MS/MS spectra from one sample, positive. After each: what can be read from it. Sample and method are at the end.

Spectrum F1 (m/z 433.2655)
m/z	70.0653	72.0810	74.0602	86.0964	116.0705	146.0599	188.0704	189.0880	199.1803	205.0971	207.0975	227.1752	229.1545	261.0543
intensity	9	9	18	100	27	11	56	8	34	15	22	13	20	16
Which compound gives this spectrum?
Likely formula C19H36N4O7 ([M+H]+, ion C19H37N4O7+). Class: Polypeptides. Estimated probability 0.97. RT = 0.8 min.
Annotated peaks: 70.0653 C4H8N+ | 72.0810 C4H10N+ | 74.0602 C3H8NO+ | 86.0964 C5H12N+ | 116.0705 C5H10NO2+ | 146.0599 C9H8NO+ | 188.0704 C11H10NO2+ | 199.1803 C11H23N2O+ | 205.0971 C11H13N2O2+ | 207.0975 C7H15N2O5+ | 227.1752 C12H23N2O2+ | 229.1545 C11H21N2O3+

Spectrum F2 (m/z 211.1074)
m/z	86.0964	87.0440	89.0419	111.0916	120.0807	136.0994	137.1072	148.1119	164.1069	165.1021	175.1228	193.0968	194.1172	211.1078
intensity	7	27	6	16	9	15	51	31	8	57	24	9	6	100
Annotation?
Likely formula C10H14N2O3 ([M+H]+, ion C10H15N2O3+). Estimated probability 0.85. RT = 0.9 min.
Annotated peaks: 86.0964 C5H12N+ (C5H3NO3 lost) | 87.0440 C4H7O2+ (C6H8N2O lost) | 111.0916 C6H11N2+ (C4H4O3 lost) | 120.0807 C8H10N+ (C2H5NO3 lost) | 136.0994 C8H12N2+• | 137.1072 C8H13N2+ (C2H2O3 lost) | 165.1021 C9H13N2O+ (CH2O2 lost) | 193.0968 C10H13N2O2+ (H2O lost) | 211.1078 C10H15N2O3+ (precursor)

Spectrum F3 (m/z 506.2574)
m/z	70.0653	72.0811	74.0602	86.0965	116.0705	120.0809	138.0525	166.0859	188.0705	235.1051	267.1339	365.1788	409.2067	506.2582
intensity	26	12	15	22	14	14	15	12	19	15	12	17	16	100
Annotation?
Likely formula C22H37N5O7 ([M+Na]+, ion C22H37N5NaO7+). Estimated probability 0.97. RT = 0.9 min.
Annotated peaks: 70.0653 C4H8N+ | 72.0811 C4H10N+ | 74.0602 C3H8NO+ | 86.0965 C5H12N+ | 116.0705 C5H10NO2+ | 120.0809 C8H10N+ | 138.0525 C5H9NNaO2+ | 166.0859 C9H12NO2+ | 188.0705 C11H10NO2+ | 235.1051 C10H16N2NaO3+ | 267.1339 C13H19N2O4+ | 365.1788 C15H26N4NaO5+ (C7H11NO2 lost) | 506.2582 C22H37N5NaO7+ (precursor)

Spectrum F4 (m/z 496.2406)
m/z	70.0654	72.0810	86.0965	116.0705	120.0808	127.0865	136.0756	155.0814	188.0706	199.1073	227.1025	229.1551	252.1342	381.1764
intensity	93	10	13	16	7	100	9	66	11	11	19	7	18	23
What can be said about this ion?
Likely formula C22H33N5O8 ([M+H]+, ion C22H34N5O8+). Class: Polypeptides. Estimated probability 0.95. RT = 0.9 min.
Annotated peaks: 70.0654 C4H8N+ | 72.0810 C4H10N+ | 86.0965 C5H12N+ | 116.0705 C5H10NO2+ | 120.0808 C8H10N+ | 127.0865 C6H11N2O+ | 136.0756 C8H10NO+ | 155.0814 C7H11N2O2+ | 188.0706 C11H10NO2+ | 199.1073 C9H15N2O3+ | 227.1025 C10H15N2O4+ | 229.1551 C11H21N2O3+ | 252.1342 C12H18N3O3+ | 381.1764 C17H25N4O6+ (C5H9NO2 lost)
Ranked candidates for C22H33N5O8 [M+H]+: NCC(=O)N1CCCC1C(=O)N1CCCC1C(=O)NC(CCC(=O)O)C(=O)N1CCCC1C(=O)O (in silico), p=0.20 | none of these, p=0.80

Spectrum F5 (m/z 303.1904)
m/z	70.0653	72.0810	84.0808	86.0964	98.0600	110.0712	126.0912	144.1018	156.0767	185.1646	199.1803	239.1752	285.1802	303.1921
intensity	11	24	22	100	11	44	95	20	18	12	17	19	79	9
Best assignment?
Likely formula C14H26N2O5 ([M+H]+, ion C14H27N2O5+). Estimated probability 0.90. RT = 1.0 min.
Annotated peaks: 70.0653 C4H8N+ | 72.0810 C4H10N+ | 84.0808 C5H10N+ | 86.0964 C5H12N+ | 98.0600 C5H8NO+ | 126.0912 C7H12NO+ (C7H15NO4 lost) | 144.1018 C7H14NO2+ (C7H13NO3 lost) | 185.1646 C10H21N2O+ (C4H6O4 lost) | 199.1803 C11H23N2O+ (C3H4O4 lost) | 239.1752 C13H23N2O2+ (CH2O2 + H2O lost) | 285.1802 C14H25N2O4+ (H2O lost) | 303.1921 C14H27N2O5+ (precursor)

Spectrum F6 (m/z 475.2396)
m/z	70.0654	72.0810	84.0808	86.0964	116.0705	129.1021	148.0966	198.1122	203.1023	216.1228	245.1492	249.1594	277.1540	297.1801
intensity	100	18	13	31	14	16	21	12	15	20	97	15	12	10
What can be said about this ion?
Likely formula C20H34N4O9 ([M+H]+, ion C20H35N4O9+). Estimated probability 0.94. RT = 1.0 min.
Annotated peaks: 70.0654 C4H8N+ | 72.0810 C4H10N+ | 84.0808 C5H10N+ | 86.0964 C5H12N+ | 116.0705 C5H10NO2+ | 129.1021 C6H13N2O+ | 148.0966 C6H14NO3+ | 198.1122 C10H16NO3+ | 203.1023 C8H15N2O4+ | 216.1228 C10H18NO4+ | 245.1492 C11H21N2O4+ | 249.1594 C14H21N2O2+ | 277.1540 C15H21N2O3+ (C5H14N2O6 lost) | 297.1801 C15H25N2O4+ (C5H10N2O5 lost)

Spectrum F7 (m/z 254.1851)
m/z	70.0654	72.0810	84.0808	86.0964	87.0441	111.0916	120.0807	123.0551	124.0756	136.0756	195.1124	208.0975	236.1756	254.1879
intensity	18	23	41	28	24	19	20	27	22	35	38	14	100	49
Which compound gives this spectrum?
Level 4: C13H23N3O2 | [M+H]+. RT = 1.0 min.
Annotated peaks: 70.0654 C4H8N+ (C9H16N2O2 lost) | 72.0810 C4H10N+ (C9H14N2O2 lost) | 84.0808 C5H10N+ (C8H14N2O2 lost) | 86.0964 C5H12N+ (C8H12N2O2 lost) | 87.0441 C4H7O2+ (C9H17N3 lost) | 111.0916 C6H11N2+ (C7H13NO2 lost) | 120.0807 C8H10N+ (C5H14N2O2 lost) | 123.0551 C6H7N2O+ (C7H17NO lost) | 124.0756 C7H10NO+ (C6H14N2O lost) | 136.0756 C8H10NO+ (C5H14N2O lost) | 195.1124 C10H15N2O2+ (C3H9N lost) | 236.1756 C13H22N3O+ (H2O lost) | 254.1879 C13H24N3O2+ (precursor)

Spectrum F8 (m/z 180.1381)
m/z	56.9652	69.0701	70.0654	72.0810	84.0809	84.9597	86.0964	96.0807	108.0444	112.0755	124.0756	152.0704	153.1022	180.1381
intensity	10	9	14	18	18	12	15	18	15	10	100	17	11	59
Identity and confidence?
The ion is C11H18NO+. Estimated probability 0.99. RT = 1.0 min.
Annotated peaks: 69.0701 C5H9+ (C6H9NO lost) | 70.0654 C4H8N+ (C7H10O lost) | 72.0810 C4H10N+ (C7H8O lost) | 84.0809 C5H10N+ (C6H8O lost) | 86.0964 C5H12N+ (C6H6O lost) | 96.0807 C6H10N+ (C5H8O lost) | 108.0444 C6H6NO+ (C5H12 lost) | 112.0755 C6H10NO+ (C5H8 lost) | 124.0756 C7H10NO+ (C4H8 lost) | 180.1381 C11H18NO+ (precursor)

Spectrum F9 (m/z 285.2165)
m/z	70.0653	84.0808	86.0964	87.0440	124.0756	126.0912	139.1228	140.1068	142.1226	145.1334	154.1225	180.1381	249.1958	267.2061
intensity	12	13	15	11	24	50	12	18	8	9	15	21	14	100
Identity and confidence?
Likely formula C15H28N2O3 ([M+H]+, ion C15H29N2O3+). Estimated probability 0.82. RT = 1.0 min.
Annotated peaks: 70.0653 C4H8N+ | 84.0808 C5H10N+ | 86.0964 C5H12N+ (C10H17NO3 lost) | 87.0440 C4H7O2+ (C11H22N2O lost) | 124.0756 C7H10NO+ (C8H19NO2 lost) | 126.0912 C7H12NO+ (C8H17NO2 lost) | 139.1228 C8H15N2+ (C7H14O3 lost) | 140.1068 C8H14NO+ (C7H15NO2 lost) | 142.1226 C8H16NO+ (C7H13NO2 lost) | 145.1334 C7H17N2O+ (C8H12O2 lost) | 154.1225 C9H16NO+ (C6H13NO2 lost) | 180.1381 C11H18NO+ (C4H11NO2 lost) | 249.1958 C15H25N2O+ (2 H2O lost) | 267.2061 C15H27N2O2+ (H2O lost)

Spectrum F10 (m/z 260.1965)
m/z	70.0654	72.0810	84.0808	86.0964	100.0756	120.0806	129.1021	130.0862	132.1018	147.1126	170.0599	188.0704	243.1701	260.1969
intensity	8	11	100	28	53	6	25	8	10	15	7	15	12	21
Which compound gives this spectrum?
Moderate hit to Lysyl-Isoleucine, CCC(C)C(NC(=O)C(N)CCCCN)C(=O)O; C12H25N3O3 as [M+H]+. The formula is firmer than the structure. Alternative with the same formula: H-Lys-Leu-OH (CC(C)CC(NC(=O)C(N)CCCCN)C(=O)O). RT = 1.1 min.
Annotated peaks: 70.0654 C4H8N+ (C8H18N2O3 lost) | 72.0810 C4H10N+ (C8H16N2O3 lost) | 84.0808 C5H10N+ (C7H16N2O3 lost) | 86.0964 C5H12N+ (C7H14N2O3 lost) | 129.1021 C6H13N2O+ (C6H13NO2 lost) | 130.0862 C6H12NO2+ (C6H14N2O lost) | 132.1018 C6H14NO2+ (C6H12N2O lost) | 147.1126 C6H15N2O2+ (C6H11NO lost) | 243.1701 C12H23N2O3+ (NH3 lost) | 260.1969 C12H26N3O3+ (precursor)

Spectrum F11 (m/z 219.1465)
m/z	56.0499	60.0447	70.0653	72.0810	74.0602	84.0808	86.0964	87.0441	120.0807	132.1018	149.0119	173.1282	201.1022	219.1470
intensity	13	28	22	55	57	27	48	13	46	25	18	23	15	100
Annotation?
The ion is C11H20N2NaO+. Another ion of the same compound would help confirm this. Estimated probability 0.93. RT = 1.2 min.
Annotated peaks: 56.0499 C3H6N+ (C8H14NNaO lost) | 60.0447 C2H6NO+ (C9H14NNa lost) | 70.0653 C4H8N+ (C7H12NNaO lost) | 72.0810 C4H10N+ (C7H10NNaO lost) | 74.0602 C3H8NO+ (C8H12NNa lost) | 84.0808 C5H10N+ (C6H10NNaO lost) | 86.0964 C5H12N+ (C6H8NNaO lost) | 120.0807 C8H10N+ (C3H10NNaO lost) | 219.1470 C11H20N2NaO+ (precursor)

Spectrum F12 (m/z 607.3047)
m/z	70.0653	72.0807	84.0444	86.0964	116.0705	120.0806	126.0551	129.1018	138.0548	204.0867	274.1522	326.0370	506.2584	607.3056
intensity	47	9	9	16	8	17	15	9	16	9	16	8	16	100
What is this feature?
Likely formula C26H44N6O9 ([M+Na]+, ion C26H44N6NaO9+). Another ion of the same compound would help confirm this. Estimated probability 0.91. RT = 1.2 min.
Annotated peaks: 70.0653 C4H8N+ | 72.0807 C4H10N+ | 84.0444 C4H6NO+ | 86.0964 C5H12N+ | 116.0705 C5H10NO2+ | 120.0806 C8H10N+ | 126.0551 C6H8NO2+ | 129.1018 C6H13N2O+ | 138.0548 C7H8NO2+ | 204.0867 C8H14NO5+ | 274.1522 C13H21N3NaO2+ | 607.3056 C26H44N6NaO9+ (precursor)

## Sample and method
Species: Homo sapiens
Instrument: Q Exactive
Study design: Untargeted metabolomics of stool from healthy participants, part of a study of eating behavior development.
Sample: clinical group: healthy; extract: ethanol-water (9:1); material: stool; method: C18 RP-UHPLC, Q Exactive, positive mode
Dataset: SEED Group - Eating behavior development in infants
Tags: Metabolomics
